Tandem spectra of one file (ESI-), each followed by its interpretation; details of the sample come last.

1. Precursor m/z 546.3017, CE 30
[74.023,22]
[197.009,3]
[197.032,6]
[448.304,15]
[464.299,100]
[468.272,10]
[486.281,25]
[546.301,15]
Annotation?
The ion is C28H43F3NO6-. Another ion of the same compound would help confirm this. (p = 0.91). Retention 27 s.

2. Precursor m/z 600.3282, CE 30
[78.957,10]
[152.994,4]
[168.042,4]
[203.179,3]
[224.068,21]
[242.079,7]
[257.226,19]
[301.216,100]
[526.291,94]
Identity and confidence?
Peaks explained: 526.291 C27H45NO7P-, 301.216 C20H29O2-, 257.226 C19H29-, 224.068 C7H15NO5P-. The ion is C30H51NO9P-. (p = 0.91). Retention 45 s.

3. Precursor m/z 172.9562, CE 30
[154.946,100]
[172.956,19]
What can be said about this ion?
The ion is C7H3Cl2O-. May be an in-source fragment. (p = 0.92). Retention 58 s.

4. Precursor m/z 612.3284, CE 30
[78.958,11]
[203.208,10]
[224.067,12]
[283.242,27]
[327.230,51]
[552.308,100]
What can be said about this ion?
Fragment formulas: 552.308 C29H47NO7P-, 327.230 C15H36O5P-, 283.242 C21H31-, 224.067 C7H15NO5P-. [M+HCOO]- of LPC 22:6, C30H50NO7P (rule-based lipid annotation). Retention 65 s.

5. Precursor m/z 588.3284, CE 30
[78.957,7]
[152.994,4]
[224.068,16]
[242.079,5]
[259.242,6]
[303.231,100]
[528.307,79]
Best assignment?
Fragment formulas: 528.307 C27H47NO7P-, 303.231 C20H31O2-, 224.068 C7H15NO5P-. [M+HCOO]- of LPC 20:4, C28H50NO7P (rule-based lipid annotation). Retention 67 s.

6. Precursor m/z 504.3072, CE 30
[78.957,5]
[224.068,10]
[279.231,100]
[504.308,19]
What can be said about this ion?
Fragments: 279.231 C18H31O2-, 224.068 C7H15NO5P-. C25H47NO7P-; most likely C25H48NO7P as [M-H]-. No structure assigned. Likely class: Glycerophospholipids. (p = 0.99). Retention 69 s.
Candidates for C25H48NO7P [M-H]-, with the chance of each: CCCCCC=CCC=CCCCCCCCC(=O)OCC(O)COP(=O)(O)OCCN(C)C (in silico) 0.13; CCCCCC=CCC=CCCCCCCCC(=O)OC(CO)COP(=O)(O)OCCN(C)C 0.13; none of these 0.74

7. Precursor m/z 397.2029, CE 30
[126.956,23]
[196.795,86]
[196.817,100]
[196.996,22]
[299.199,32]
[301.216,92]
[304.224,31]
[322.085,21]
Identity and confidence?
Unknown. Retention 86 s.

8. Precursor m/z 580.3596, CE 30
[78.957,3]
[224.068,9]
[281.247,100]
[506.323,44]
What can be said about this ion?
Peaks explained: 506.323 C25H49NO7P-, 281.247 C18H33O2-, 224.068 C7H15NO5P-. The ion is C28H55NO9P-. Likely class: Glycerophospholipids. (p = 1.00). Retention 94 s.

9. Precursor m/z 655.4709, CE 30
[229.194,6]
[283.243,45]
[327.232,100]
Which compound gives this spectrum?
Fragments: 327.232 C22H31O2-, 283.243 C21H31-, 229.194 C17H25-. The ion is C44H63O4-. (p = 1.00). Retention 95 s.

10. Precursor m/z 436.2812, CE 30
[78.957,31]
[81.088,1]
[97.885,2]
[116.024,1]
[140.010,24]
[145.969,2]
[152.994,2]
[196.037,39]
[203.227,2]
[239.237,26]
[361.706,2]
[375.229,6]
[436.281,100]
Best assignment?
Fragments: 375.229 C19H36O5P-, 239.237 C16H31O-, 196.037 C5H11NO5P-, 152.994 C3H6O5P-. The ion is C21H43NO6P-. Likely class: Glycerophospholipids. (p = 1.00). Retention 100 s.

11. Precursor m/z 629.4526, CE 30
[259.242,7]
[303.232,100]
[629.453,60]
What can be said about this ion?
The ion is C40H62NaO4-. Another ion of the same compound would help confirm this. (p = 0.98). Retention 107 s.

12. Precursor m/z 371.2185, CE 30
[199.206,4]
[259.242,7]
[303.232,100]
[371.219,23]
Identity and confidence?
The ion is C21H32NaO4-. Another ion of the same compound would help confirm this. (p = 0.98). Retention 108 s.

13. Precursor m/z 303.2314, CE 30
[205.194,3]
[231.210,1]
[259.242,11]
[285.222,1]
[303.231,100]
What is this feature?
Fragments: 285.222 C20H29O-, 259.242 C19H31-, 231.210 C17H27-, 205.194 C15H25-. The ion is C20H31O2-. Likely class: Fatty Acyls. May be an in-source fragment. (p = 1.00). Retention 109 s.

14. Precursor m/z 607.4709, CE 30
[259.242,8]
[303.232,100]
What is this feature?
Main product ions: 303.232 C20H31O2-, 259.242 C19H31-. The ion is C40H63O4-. (p = 1.00). Retention 109 s.

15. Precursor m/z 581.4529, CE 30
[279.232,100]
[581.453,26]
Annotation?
The ion is C36H62NaO4-. Another ion of the same compound would help confirm this. (p = 0.93). Retention 114 s.

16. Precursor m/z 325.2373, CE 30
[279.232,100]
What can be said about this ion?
The ion is C19H33O4-. (p = 1.00). Retention 116 s.

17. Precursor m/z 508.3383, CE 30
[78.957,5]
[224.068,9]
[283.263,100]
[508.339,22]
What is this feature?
C25H51NO7P-; most likely C25H52NO7P as [M-H]-. No structure assigned. (p = 0.99). Retention 131 s.
Candidates for C25H52NO7P [M-H]-, with the chance of each: CCCCCCCCCCCCCCCCCC(=O)OCC(O)COP(=O)(O)OCCN(C)C 0.47; none of these 0.53

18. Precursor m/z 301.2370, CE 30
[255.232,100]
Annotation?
The ion is C17H33O4-. (p = 0.99). Retention 140 s.

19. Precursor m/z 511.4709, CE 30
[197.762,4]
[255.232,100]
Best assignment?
The ion is C32H63O4-. (p = 0.96). Retention 141 s.

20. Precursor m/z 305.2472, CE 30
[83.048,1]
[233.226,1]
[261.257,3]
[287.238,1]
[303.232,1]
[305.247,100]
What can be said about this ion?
Peaks explained: 287.238 C20H31O-, 261.257 C19H33-. C20H33O2-; most likely C20H34O2 as [M-H]-. No structure assigned. (p = 0.99). Retention 142 s.

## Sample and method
Sample origin: Homo sapiens
Instrument: Thermo Q Exactive Plus Orbitrap
Method: CSH, negative mode
Time: time point 3
Material: jejunum lumen supernatant
Sample metadata: factor: Time point 3
Project: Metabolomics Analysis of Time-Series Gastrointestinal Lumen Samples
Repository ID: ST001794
